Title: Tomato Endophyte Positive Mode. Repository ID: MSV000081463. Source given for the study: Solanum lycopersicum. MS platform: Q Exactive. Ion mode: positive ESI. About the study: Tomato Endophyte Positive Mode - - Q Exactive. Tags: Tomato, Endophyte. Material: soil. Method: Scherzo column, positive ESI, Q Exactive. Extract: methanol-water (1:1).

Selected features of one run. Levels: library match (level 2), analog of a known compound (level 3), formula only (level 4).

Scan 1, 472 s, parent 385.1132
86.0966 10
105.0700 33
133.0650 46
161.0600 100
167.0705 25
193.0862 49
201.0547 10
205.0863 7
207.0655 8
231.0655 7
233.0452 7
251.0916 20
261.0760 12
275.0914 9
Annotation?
The ion is best explained as C17H21O10+.

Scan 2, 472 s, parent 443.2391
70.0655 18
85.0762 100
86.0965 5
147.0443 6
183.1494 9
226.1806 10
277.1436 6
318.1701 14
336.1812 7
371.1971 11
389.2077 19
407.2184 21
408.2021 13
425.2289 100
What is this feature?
Ion C21H35N2O8+; neutral C21H34N2O8, RDBE 6; structure open.

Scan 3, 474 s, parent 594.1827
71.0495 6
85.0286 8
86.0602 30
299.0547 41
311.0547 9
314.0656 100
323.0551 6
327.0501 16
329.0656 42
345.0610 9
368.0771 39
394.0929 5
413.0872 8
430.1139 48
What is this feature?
Ion formula C27H32NO14+; adduct and structure open. (p = 0.96)

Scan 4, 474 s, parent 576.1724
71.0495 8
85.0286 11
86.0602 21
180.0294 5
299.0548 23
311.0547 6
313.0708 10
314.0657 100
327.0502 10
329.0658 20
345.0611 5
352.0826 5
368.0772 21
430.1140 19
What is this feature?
Ion formula C27H30NO13+; adduct and structure open. This ion alone may not settle the call. (p = 0.91)

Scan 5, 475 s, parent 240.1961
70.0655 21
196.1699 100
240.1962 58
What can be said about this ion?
Ion formula C14H26NO2+; adduct and structure open. (p = 0.98)

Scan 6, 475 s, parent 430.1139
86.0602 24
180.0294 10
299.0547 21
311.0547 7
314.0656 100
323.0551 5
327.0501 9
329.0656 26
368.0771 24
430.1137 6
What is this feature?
Tentative composition C21H20NO9+. (p = 0.79)

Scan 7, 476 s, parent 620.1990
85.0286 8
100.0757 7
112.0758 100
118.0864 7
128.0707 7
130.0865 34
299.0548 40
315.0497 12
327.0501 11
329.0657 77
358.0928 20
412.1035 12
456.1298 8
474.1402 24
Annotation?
Ion C29H34NO14+, likely [M+H]+ of C29H33NO14; structure open. (p = 0.93)

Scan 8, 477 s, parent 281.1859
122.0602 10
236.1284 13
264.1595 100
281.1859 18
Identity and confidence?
Ion formula C15H25N2O3+; adduct and structure open. (p = 0.96)

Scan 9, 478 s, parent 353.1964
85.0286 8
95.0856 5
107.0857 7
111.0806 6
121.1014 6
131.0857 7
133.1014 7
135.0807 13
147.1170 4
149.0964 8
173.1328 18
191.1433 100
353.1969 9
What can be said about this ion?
Ion formula C19H29O6+; adduct and structure open. (p = 0.99)

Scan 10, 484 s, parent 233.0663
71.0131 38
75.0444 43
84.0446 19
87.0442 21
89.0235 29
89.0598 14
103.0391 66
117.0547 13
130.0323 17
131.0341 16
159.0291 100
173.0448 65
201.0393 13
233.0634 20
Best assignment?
Ion formula C9H13O7+; adduct and structure open. (p = 0.95)

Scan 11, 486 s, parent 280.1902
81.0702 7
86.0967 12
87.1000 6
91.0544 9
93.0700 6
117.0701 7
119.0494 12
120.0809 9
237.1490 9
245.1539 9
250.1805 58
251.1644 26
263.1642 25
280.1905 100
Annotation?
Ion formula C16H26NO3+; adduct and structure open. (p = 0.93)

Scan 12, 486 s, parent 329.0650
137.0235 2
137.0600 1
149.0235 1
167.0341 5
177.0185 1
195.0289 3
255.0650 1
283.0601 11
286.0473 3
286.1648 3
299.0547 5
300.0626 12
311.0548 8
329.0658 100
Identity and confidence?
Ion C17H13O7+, likely [M+H]+ of C17H12O7; structure open. (p = 0.96)

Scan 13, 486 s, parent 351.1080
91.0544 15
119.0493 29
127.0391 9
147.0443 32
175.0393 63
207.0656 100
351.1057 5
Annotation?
Ion formula C17H19O8+; adduct and structure open. (p = 1.00)

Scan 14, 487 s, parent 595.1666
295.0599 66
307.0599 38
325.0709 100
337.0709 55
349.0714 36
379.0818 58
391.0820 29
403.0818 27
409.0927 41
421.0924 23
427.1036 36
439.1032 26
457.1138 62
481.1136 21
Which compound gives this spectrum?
Neutral formula C27H30O15 ([M+H]+); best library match Vicenin 2, SMILES O=c1cc(-c2ccc(O)cc2)oc2c(C3OC(CO)C(O)C(O)C3O)c(O)c(C3OC(CO)C(O)C(O)C3O)c(O)c12. Could also be 5,7-dihydroxy-3-(4-hydroxyphenyl)-6,8-bis[3,4,5-trihydroxy-6-(hydroxymethyl)oxan-2-yl]chromen-4-one (O=c1c(-c2ccc(O)cc2)coc2c(C3OC(CO)C(O)C(O)C3O)c(O)c(C3OC(CO)C(O)C(O)C3O)c(O)c12). Class: Flavonoids.

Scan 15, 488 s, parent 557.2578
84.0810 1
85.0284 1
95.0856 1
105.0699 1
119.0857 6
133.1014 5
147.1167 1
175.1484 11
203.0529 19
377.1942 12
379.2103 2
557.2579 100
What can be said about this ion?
Ion C25H42NaO12+, likely [M+Na]+ of C25H42O12; structure open. Likely class: Prenol lipids. (p = 0.99).
Ranked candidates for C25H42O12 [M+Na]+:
- CC1=C(C=CC(C)OC2OC(CO)C(O)C(O)C2O)C(C)(C)CC(OC2OC(CO)C(O)C(O)C2O)C1 47%
- not listed 53%

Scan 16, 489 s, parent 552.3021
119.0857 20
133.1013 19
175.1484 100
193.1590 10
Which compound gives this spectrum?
Ion C25H46NO12+, likely [M+NH4]+ of C25H42O12; structure open. Likely class: Prenol lipids. (p = 0.99).
Ranked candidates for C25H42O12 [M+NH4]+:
- CC1=C(C=CC(C)OC2OC(CO)C(O)C(O)C2O)C(C)(C)CC(OC2OC(CO)C(O)C(O)C2O)C1 23%
- 3-hydroxy-beta-ionol 3-[glucosyl-(1->6)-glucoside], CC1=C(C=CC(C)O)C(C)(C)CC(OC2OC(COC3OC(CO)C(O)C(O)C3O)C(O)C(O)C2O)C1 6%
- not listed 71%

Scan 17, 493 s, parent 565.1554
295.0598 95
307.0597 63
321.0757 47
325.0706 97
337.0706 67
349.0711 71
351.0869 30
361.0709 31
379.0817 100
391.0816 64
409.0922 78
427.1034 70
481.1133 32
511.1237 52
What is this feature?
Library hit: Isoschaftoside; C26H28O14; [M+H]+; O=c1cc(-c2ccc(O)cc2)oc2c(C3OC(CO)C(O)C(O)C3O)c(O)c(C3OCC(O)C(O)C3O)c(O)c12. Alternative with the same formula: Schaftoside (O=c1cc(-c2ccc(O)cc2)oc2c(C3OCC(O)C(O)C3O)c(O)c(C3OC(CO)C(O)C(O)C3O)c(O)c12). Compound class: Phenylpropanoids and polyketides / Flavonoids.

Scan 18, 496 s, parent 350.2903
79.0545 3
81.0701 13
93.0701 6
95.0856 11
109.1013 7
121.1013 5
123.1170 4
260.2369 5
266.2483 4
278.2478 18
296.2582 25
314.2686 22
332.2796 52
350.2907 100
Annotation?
Ion C18H40NO5+, likely [M+H]+ of C18H39NO5; structure open. (p = 0.98)

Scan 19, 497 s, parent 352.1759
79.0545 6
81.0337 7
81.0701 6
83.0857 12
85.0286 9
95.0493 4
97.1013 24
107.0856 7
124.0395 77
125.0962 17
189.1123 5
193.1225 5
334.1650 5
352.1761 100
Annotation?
Best formula C18H25NO6 as [M+H]+; not identified further.

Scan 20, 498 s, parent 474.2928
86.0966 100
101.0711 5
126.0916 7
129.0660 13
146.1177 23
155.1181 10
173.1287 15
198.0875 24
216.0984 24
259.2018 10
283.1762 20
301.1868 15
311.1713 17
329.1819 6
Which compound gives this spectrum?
Ion C21H40N5O7+, likely [M+H]+ of C21H39N5O7; structure open. (p = 0.98)

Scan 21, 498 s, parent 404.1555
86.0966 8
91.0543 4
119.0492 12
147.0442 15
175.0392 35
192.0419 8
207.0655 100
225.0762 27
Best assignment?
Ion formula C17H26NO10+; adduct and structure open. Likely class: Organooxygen compounds. (p = 1.00)

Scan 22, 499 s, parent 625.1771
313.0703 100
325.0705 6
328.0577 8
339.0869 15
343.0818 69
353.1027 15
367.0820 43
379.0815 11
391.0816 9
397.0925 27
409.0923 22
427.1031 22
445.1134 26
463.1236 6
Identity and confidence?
Ion formula C28H33O16+; adduct and structure open. Likely class: Flavonoids. (p = 1.00)

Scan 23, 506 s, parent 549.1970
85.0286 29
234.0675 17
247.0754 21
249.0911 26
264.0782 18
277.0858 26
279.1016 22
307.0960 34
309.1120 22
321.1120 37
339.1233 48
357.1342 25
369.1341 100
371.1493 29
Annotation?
Ion formula C27H33O12+; adduct and structure open. (p = 0.98)

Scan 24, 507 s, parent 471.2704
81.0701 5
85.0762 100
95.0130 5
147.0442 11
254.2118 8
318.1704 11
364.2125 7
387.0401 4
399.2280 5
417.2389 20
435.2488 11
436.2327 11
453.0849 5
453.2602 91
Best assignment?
Tentative composition C23H39N2O8+. (p = 0.63)

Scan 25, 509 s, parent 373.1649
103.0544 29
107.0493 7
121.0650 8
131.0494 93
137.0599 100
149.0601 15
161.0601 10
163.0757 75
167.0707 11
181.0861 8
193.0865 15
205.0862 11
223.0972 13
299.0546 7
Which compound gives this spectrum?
Ion C21H25O6+, likely [M+H]+ of C21H24O6; structure open. (p = 0.72).
Ranked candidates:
- COc1cc(CC(CO)Oc2c(OC)cc(C=CCO)cc2OC)ccc1O as [M+H-H2O]+ (in silico) 13%
- COCC=Cc1ccc(OC(CO)C(O)c2ccc(O)c(OC)c2)c(OC)c1 as [M+H-H2O]+ 5%
- 5-hydroxy-1,7-bis(4-hydroxy-3-methoxyphenyl)hept-1-en-3-one, COc1cc(C=CC(=O)CC(O)CCc2ccc(O)c(OC)c2)ccc1O as [M+H]+ 3%
- COc1cc(CCC2CC(O)CC(c3cc(O)c(O)c(OC)c3)O2)ccc1O as [M+H-H2O]+ 3%
- not listed 76%

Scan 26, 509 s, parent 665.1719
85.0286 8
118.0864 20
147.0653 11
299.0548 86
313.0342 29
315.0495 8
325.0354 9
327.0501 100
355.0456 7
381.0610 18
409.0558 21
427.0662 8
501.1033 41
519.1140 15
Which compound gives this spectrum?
Ion C30H33O17+, likely [M+H]+ of C30H32O17; structure open. (p = 0.85)

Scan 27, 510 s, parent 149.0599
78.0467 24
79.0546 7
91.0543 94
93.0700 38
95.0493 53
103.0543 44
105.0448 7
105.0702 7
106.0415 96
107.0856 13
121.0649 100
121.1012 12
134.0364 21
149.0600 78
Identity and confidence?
Ion formula C9H9O2+; adduct and structure open. (p = 1.00)

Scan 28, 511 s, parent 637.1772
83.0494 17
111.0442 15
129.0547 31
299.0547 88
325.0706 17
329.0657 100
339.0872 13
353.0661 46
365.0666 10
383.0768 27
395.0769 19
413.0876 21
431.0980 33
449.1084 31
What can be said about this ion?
Level 3: related to the [M+H]+ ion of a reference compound, O=c1cc(-c2ccc(O)c(O)c2)oc2c(C3OC(CO)C(O)C(O)C3OC3OC(CO)C(O)C(O)C3O)c(O)cc(O)c12, with +C2H2 (+26.0157 Da). So [M+H]+ of C29H32O16. The scaffold is a hypothesis.

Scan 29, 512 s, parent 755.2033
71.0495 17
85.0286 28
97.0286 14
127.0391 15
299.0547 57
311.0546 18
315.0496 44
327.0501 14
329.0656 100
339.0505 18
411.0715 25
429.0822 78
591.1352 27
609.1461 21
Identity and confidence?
Ion C33H39O20+, likely [M+H]+ of C33H38O20; structure open. Likely class: Flavonoids. (p = 0.98)

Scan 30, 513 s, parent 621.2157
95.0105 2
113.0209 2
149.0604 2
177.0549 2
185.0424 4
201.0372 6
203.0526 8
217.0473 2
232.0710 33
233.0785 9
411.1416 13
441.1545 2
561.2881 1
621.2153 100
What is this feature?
Ion C28H38NaO14+, likely [M+Na]+ of C28H38O14; structure open. (p = 0.98).
Ranked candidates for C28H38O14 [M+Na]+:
- COc1cc(C(OC2OC(CO)C(O)C(O)C2O)C(CO)Oc2c(OC)cc(C=CCO)cc2OC)cc(OC)c1O 49%
- COc1cc(C(O)C(COC2OC(CO)C(O)C(O)C2O)Oc2c(OC)cc(CC=CO)cc2OC)cc(OC)c1O 10%
- COc1cc(C(O)C(COC2C(O)OC(CO)C(O)C2O)Oc2c(OC)cc(C=CCO)cc2OC)cc(OC)c1O 4%
- not listed 37%

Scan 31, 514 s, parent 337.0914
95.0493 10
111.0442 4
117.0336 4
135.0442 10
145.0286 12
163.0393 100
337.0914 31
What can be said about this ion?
Ion C16H17O8+, likely [M+H]+ of C16H16O8; structure open. Likely class: Cinnamic acids and derivatives. (p = 0.80).
Ranked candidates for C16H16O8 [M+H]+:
- Dactylifric acid, O=C(C=Cc1ccc(O)c(O)c1)OC1C=C(C(=O)O)CC(O)C1O 14%
- 3-Caffeoylquinic acid lactone, O=C(C=Cc1ccc(O)c(O)c1)OC1CC2(O)CC(OC2=O)C1O 9%
- 4-o-caffeoylshikimic acid, O=C(C=Cc1ccc(O)c(O)c1)OC1C(O)C=C(C(=O)O)CC1O 7%
- O=C(C=Cc1ccc(O)c(O)c1)OC12CC(O)C(O)C(C1)OC2=O 5%
- not listed 65%

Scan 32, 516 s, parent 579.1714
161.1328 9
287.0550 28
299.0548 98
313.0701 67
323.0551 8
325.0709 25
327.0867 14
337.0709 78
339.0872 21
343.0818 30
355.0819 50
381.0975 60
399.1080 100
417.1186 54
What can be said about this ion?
Ion C27H31O14+, likely [M+H]+ of C27H30O14; structure open. Likely class: Flavonoids. (p = 0.97)

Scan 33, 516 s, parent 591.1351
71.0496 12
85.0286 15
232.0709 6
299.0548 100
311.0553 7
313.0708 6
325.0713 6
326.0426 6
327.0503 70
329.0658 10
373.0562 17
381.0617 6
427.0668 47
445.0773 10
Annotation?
Ion formula C27H27O15+; adduct and structure open. (p = 0.99) Possibly an in-source product of 29.
